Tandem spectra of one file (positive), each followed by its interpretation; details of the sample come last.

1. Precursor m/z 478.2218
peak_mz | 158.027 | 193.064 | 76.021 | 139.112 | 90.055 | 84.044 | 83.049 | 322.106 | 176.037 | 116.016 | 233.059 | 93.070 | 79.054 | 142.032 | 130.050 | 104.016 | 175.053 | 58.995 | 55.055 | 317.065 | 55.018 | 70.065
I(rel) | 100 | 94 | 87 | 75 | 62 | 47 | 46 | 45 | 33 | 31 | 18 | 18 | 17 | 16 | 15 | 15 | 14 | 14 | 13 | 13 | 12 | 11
assignment | C6H8NO2S+ | - | C2H6NS+ | C9H15O+ | C3H8NO2+ | C4H6NO+ | C5H7O+ | C11H20N3O6S+ | C6H10NO3S+ | C4H6NOS+ | - | C7H9+ | C6H7+ | C6H8NOS+ | C5H8NO3+ | C3H6NOS+ | - | C2H3S+ | C4H7+ | - | C3H3O+ | C4H8N+
Annotation: Likely formula C20H35N3O8S ([M+H]+, ion C20H36N3O8S+). Class: Carboxylic acids and derivatives. (p = 0.97). Energy setting: 27.5.

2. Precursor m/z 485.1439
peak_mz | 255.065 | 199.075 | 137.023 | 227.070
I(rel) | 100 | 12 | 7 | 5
assignment | C15H11O4+ | C13H11O2+ | C7H5O3+ | C14H11O3+
Annotation: Tentative composition C25H25O10+. Class: Isoflavonoids. (p = 0.82). Energy setting: 27.5.

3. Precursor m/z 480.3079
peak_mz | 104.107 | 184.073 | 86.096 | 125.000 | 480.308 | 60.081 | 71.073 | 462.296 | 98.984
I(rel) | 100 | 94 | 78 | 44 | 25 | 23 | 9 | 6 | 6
assignment | C5H14NO+ | C5H15NO4P+ | C5H12N+ | C2H6O4P+ | C23H47NO7P+ precursor | C3H10N+ | - | C23H45NO6P+ | H4O4P+
Annotation: Fragments are those of a lysophosphatidylcholine. Mass fits LPC 15:1, C23H46NO7P, as [M+H]+. Energy setting: 27.5.

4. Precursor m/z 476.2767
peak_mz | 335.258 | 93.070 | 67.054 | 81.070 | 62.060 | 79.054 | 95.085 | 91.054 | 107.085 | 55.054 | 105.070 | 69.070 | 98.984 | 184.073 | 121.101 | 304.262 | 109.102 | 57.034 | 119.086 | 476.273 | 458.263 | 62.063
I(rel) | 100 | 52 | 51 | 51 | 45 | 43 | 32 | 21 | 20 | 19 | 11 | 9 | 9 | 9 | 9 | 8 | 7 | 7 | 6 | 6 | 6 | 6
assignment | C21H35O3+ | C7H9+ | C5H7+ | C6H9+ | C2H8NO+ | C6H7+ | C7H11+ | C7H7+ | C8H11+ | C4H7+ | C8H9+ | C5H9+ | H4O4P+ | C5H15NO4P+ | C9H13+ | C20H34NO+ | C8H13+ | C3H5O+ | C9H11+ | C23H43NO7P+ precursor | - | -
Annotation: Ion formula C23H43NO7P+; adduct and structure open. Class: Glycerophospholipids. (p = 1.00). Energy setting: 27.5.

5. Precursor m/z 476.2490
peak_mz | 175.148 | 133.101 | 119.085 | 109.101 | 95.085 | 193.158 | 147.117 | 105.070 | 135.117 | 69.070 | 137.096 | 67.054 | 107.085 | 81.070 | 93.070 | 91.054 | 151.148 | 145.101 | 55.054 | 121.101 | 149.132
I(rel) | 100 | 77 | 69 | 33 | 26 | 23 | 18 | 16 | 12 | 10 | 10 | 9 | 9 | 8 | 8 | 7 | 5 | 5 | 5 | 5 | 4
assignment | C13H19+ | C10H13+ | C9H11+ | C8H13+ | C7H11+ | C13H21O+ | C11H15+ | C8H9+ | C10H15+ | C5H9+ | C9H13O+ | C5H7+ | C8H11+ | C6H9+ | C7H9+ | C7H7+ | C11H19+ | C11H13+ | C4H7+ | C9H13+ | C11H17+
Annotation: Likely formula C22H34O10 ([M+NH4]+, ion C22H38NO10+). (p = 0.97). Energy setting: 27.5.

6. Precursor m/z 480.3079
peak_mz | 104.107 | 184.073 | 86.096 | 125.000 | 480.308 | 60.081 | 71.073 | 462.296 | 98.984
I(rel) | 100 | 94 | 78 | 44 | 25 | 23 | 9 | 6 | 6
assignment | C5H14NO+ | C5H15NO4P+ | C5H12N+ | C2H6O4P+ | C23H47NO7P+ precursor | C3H10N+ | - | C23H45NO6P+ | H4O4P+
Annotation: lysophosphatidylcholine; LPC 15:1; C23H46NO7P; [M+H]+. The chain is known only by its carbons and double bonds. Energy setting: 27.5.

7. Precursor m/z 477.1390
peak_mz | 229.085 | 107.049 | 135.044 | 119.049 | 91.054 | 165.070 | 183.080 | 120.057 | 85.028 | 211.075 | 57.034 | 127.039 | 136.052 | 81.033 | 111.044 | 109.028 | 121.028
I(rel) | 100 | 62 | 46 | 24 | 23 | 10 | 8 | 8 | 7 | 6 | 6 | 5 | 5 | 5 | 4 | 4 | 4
assignment | C14H13O3+ | C7H7O+ | C8H7O2+ | C8H7O+ | C7H7+ | C13H9+ | C13H11O+ | - | C4H5O2+ | C14H11O2+ | C3H5O+ | C6H7O3+ | - | C5H5O+ | C6H7O2+ | C6H5O2+ | C7H5O2+
Annotation: Likely formula C23H24O11 ([M+H]+, ion C23H25O11+). Class: Stilbenes. (p = 0.99). Energy setting: 27.5.
Structure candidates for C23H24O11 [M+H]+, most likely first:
- O=C(O)CC(=O)OCC1OC(Oc2cc(O)cc(C=Cc3ccc(O)cc3)c2)C(O)C(O)C1O (in silico), p=0.19
- O=C(O)CC(=O)OCC1OC(Oc2ccc(C=Cc3cc(O)cc(O)c3)cc2)C(O)C(O)C1O (in silico), p=0.03
- something else, p=0.78

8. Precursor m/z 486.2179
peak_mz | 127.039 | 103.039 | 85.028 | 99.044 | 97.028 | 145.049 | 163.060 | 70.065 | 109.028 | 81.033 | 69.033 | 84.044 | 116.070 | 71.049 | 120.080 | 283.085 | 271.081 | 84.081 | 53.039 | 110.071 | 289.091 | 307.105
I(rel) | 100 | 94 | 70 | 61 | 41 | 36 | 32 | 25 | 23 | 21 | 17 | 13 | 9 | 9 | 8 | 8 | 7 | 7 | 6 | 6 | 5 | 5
assignment | C6H7O3+ | C4H7O3+ | C4H5O2+ | C5H7O2+ | C5H5O2+ | C6H9O4+ | C6H11O5+ | - | C6H5O2+ | C5H5O+ | C4H5O+ | - | - | C4H7O+ | - | - | - | - | C4H5+ | - | - | -
Annotation: Ion formula C19H36NO13+; adduct and structure open. (p = 0.99). Energy setting: 27.5.

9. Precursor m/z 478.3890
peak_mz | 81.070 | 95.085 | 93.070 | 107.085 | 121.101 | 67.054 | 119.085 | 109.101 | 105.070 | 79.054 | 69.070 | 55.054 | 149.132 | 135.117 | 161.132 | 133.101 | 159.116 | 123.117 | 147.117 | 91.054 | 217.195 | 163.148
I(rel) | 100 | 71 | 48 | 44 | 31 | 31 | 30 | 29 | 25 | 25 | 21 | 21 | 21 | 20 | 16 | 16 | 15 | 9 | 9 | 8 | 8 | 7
assignment | C6H9+ | C7H11+ | C7H9+ | C8H11+ | C9H13+ | C5H7+ | C9H11+ | C8H13+ | C8H9+ | C6H7+ | C5H9+ | C4H7+ | C11H17+ | C10H15+ | C12H17+ | C10H13+ | C12H15+ | C9H15+ | C11H15+ | C7H7+ | C16H25+ | C12H19+
Annotation: Ion formula C29H52NO4+; adduct and structure open. (p = 0.99). Energy setting: 27.5.

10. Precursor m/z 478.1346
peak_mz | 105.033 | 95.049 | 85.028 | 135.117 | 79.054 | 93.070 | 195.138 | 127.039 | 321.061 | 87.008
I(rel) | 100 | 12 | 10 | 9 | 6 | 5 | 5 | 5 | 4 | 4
assignment | C7H5O+ | C6H7O+ | C4H5O2+ | C10H15+ | C6H7+ | C7H9+ | C12H19O2+ | C6H7O3+ | C15H13O8+ | C3H3O3+
Annotation: Likely formula C22H20O11 ([M+NH4]+, ion C22H24NO11+). (p = 0.93). Energy setting: 27.5.

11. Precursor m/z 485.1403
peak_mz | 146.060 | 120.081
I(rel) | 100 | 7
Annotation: No annotation. Energy setting: 27.5.

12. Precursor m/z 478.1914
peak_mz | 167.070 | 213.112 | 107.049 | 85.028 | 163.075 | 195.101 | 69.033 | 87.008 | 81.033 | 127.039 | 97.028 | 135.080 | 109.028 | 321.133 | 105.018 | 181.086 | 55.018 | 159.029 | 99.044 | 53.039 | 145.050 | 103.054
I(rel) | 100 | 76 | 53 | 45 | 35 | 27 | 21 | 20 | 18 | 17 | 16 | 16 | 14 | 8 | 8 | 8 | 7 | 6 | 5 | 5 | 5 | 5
assignment | C9H11O3+ | C11H17O4+ | C7H7O+ | C4H5O2+ | C10H11O2+ | C11H15O3+ | C4H5O+ | C3H3O3+ | C5H5O+ | C6H7O3+ | C5H5O2+ | C9H11O+ | C6H5O2+ | C17H21O6+ | C3H5O4+ | C10H13O3+ | C3H3O+ | C6H7O5+ | C5H7O2+ | C4H5+ | C6H9O4+ | C8H7+
Annotation: Likely formula C20H28O12 ([M+NH4]+, ion C20H32NO12+). (p = 0.98). Energy setting: 27.5.
Structure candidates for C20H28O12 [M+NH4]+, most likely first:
- COc1cc(CCCO)cc(OC)c1OC1OC(COC(=O)CC(=O)O)C(O)C(O)C1O (in silico), p=0.13
- something else, p=0.87

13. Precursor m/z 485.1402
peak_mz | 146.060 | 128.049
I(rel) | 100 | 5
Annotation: Unassigned. Energy setting: 27.5.

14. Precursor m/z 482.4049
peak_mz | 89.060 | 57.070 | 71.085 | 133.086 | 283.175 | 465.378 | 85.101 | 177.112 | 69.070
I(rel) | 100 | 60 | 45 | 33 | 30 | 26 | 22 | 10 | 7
assignment | - | C4H9+ | C5H11+ | - | C12H27O7+ | C25H53O7+ | C6H13+ | - | C5H9+
Annotation: Likely formula C25H52O7 ([M+NH4]+, ion C25H56NO7+). Class: Organooxygen compounds. (p = 0.91). Energy setting: 27.5.
Structure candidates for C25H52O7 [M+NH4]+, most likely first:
- CCCCCCCCCCCCCOCCOCCOCCOCCOCCOCCO, p=0.30
- CC(C)CCCCCCCCCCOCCOCCOCCOCCOCCOCCO, p=0.10
- something else, p=0.60

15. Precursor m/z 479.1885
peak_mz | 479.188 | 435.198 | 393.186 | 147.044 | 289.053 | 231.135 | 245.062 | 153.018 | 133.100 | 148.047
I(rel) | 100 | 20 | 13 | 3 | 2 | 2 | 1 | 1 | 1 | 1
assignment | C22H32NaO10+ precursor | C21H32NaO8+ | C19H30NaO7+ | C9H7O2+ | C9H14NaO9+ | C13H20NaO2+ | C8H14NaO7+ | C7H5O4+ | C10H13+ | -
Annotation: Likely formula C22H32O10 ([M+Na]+, ion C22H32NaO10+). (p = 0.94). Energy setting: 27.5.
Structure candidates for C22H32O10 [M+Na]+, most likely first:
- CC1=CC(=O)CC(C)(C)C1C=CC(C)OC1OC(COC(=O)CC(=O)O)C(O)C(O)C1O (in silico), p=0.16
- something else, p=0.84

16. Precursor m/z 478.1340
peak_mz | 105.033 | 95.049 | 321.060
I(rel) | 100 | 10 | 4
assignment | C7H5O+ | C6H7O+ | C15H13O8+
Annotation: Likely formula C22H20O11 ([M+NH4]+, ion C22H24NO11+). (p = 0.96). Energy setting: 27.5.

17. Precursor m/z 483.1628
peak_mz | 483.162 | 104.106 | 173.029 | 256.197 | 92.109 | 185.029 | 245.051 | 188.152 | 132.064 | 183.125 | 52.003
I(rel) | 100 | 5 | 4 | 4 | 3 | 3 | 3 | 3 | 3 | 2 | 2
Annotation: No confident match or formula. Energy setting: 27.5.

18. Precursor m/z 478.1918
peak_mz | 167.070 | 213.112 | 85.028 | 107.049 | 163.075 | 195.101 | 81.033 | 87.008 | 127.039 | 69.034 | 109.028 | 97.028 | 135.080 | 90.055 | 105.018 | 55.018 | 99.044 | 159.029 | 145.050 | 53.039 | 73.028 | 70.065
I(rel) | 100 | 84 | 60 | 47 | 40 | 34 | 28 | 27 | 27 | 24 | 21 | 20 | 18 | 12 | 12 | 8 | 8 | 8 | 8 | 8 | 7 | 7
assignment | C9H11O3+ | C11H17O4+ | C4H5O2+ | C7H7O+ | C10H11O2+ | C11H15O3+ | C5H5O+ | C3H3O3+ | C6H7O3+ | C4H5O+ | C6H5O2+ | C5H5O2+ | C9H11O+ | - | C3H5O4+ | C3H3O+ | C5H7O2+ | C6H7O5+ | C6H9O4+ | C4H5+ | C3H5O2+ | -
Annotation: Ion formula C20H32NO12+; adduct and structure open. (p = 1.00). Energy setting: 27.5.

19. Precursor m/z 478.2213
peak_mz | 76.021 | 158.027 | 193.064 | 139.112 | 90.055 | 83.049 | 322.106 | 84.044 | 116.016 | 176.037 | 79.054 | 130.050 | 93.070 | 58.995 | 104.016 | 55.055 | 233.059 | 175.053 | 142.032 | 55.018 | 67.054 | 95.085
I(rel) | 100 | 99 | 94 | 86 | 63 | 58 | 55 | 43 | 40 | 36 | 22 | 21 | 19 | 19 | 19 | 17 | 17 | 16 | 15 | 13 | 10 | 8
assignment | C2H6NS+ | C6H8NO2S+ | - | C9H15O+ | C3H8NO2+ | C5H7O+ | C11H20N3O6S+ | C4H6NO+ | C4H6NOS+ | C6H10NO3S+ | C6H7+ | C5H8NO3+ | C7H9+ | C2H3S+ | C3H6NOS+ | C4H7+ | - | - | C6H8NOS+ | C3H3O+ | C5H7+ | C7H11+
Annotation: Likely formula C20H35N3O8S ([M+H]+, ion C20H36N3O8S+). Class: Carboxylic acids and derivatives. (p = 0.97). Energy setting: 27.5.

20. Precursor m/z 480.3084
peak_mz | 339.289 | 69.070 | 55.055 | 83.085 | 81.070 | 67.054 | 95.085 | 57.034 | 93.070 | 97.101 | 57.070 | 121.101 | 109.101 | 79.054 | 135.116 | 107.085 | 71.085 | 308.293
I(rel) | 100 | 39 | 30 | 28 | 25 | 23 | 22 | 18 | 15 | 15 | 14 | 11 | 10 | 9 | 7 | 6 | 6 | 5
assignment | C21H39O3+ | C5H9+ | C4H7+ | C6H11+ | C6H9+ | C5H7+ | C7H11+ | C3H5O+ | C7H9+ | C7H13+ | C4H9+ | C9H13+ | C8H13+ | C6H7+ | C10H15+ | C8H11+ | C5H11+ | C20H38NO+
Annotation: Lipid: LPE 18:1 (C23H46NO7P, [M+H]+). The chain is known only by its carbons and double bonds. Energy setting: 27.5.

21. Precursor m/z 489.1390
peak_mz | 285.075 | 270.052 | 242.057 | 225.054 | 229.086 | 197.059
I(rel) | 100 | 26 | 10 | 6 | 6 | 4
assignment | C16H13O5+ | C15H10O5+• | - | C14H9O3+ | C14H13O3+ | C13H9O2+
Annotation: Likely formula C24H24O11 ([M+H]+, ion C24H25O11+). Class: Isoflavonoids. (p = 0.98). Energy setting: 27.5.

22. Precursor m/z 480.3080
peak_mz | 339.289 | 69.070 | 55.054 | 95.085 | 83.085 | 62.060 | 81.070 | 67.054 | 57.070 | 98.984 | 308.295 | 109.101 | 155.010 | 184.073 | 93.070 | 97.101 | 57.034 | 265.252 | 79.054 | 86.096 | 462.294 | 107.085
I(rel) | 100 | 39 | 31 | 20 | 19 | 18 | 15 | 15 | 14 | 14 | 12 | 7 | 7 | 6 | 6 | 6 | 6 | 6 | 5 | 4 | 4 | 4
assignment | C21H39O3+ | C5H9+ | C4H7+ | C7H11+ | C6H11+ | C2H8NO+ | C6H9+ | C5H7+ | C4H9+ | H4O4P+ | C20H38NO+ | C8H13+ | C3H8O5P+ | C5H15NO4P+ | C7H9+ | C7H13+ | C3H5O+ | C18H33O+ | C6H7+ | C5H12N+ | - | C8H11+
Annotation: Ion formula C23H47NO7P+; adduct and structure open. Class: Glycerophospholipids. (p = 1.00). Energy setting: 27.5.

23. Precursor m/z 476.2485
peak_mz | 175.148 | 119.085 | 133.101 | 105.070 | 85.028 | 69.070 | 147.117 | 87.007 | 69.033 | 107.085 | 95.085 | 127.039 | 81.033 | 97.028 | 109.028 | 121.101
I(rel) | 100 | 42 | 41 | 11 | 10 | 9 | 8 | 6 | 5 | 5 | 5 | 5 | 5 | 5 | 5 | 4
assignment | C13H19+ | C9H11+ | C10H13+ | C8H9+ | C4H5O2+ | C5H9+ | C11H15+ | C3H3O3+ | C4H5O+ | C8H11+ | C7H11+ | C6H7O3+ | C5H5O+ | C5H5O2+ | C6H5O2+ | C9H13+
Annotation: Likely formula C22H34O10 ([M+NH4]+, ion C22H38NO10+). Class: Prenol lipids. (p = 0.98). Energy setting: 27.5.

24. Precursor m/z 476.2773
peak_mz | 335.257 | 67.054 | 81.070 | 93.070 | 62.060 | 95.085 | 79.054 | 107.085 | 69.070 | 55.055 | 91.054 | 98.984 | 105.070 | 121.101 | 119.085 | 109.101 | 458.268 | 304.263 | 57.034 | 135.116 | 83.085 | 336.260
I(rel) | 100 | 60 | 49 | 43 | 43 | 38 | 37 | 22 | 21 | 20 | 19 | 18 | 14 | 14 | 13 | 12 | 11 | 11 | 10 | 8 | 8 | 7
assignment | C21H35O3+ | C5H7+ | C6H9+ | C7H9+ | C2H8NO+ | C7H11+ | C6H7+ | C8H11+ | C5H9+ | C4H7+ | C7H7+ | H4O4P+ | C8H9+ | C9H13+ | C9H11+ | C8H13+ | C23H41NO6P+ | C20H34NO+ | C3H5O+ | C10H15+ | C6H11+ | -
Annotation: Lipid: LPE 18:3 (C23H42NO7P, [M+H]+). Energy setting: 27.5.

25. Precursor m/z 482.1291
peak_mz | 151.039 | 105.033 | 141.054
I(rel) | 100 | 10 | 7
assignment | C8H7O3+ | C7H5O+ | C7H9O3+
Annotation: Formula C21H20O12 ([M+NH4]+), rings plus double bonds: 12. No structure assigned. Energy setting: 27.5.

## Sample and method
Source given for the study: Glycine max
Acquired on: Q Exactive
Data set: Reference metabolome of Glycine max, several tissues, redundant spectra removed
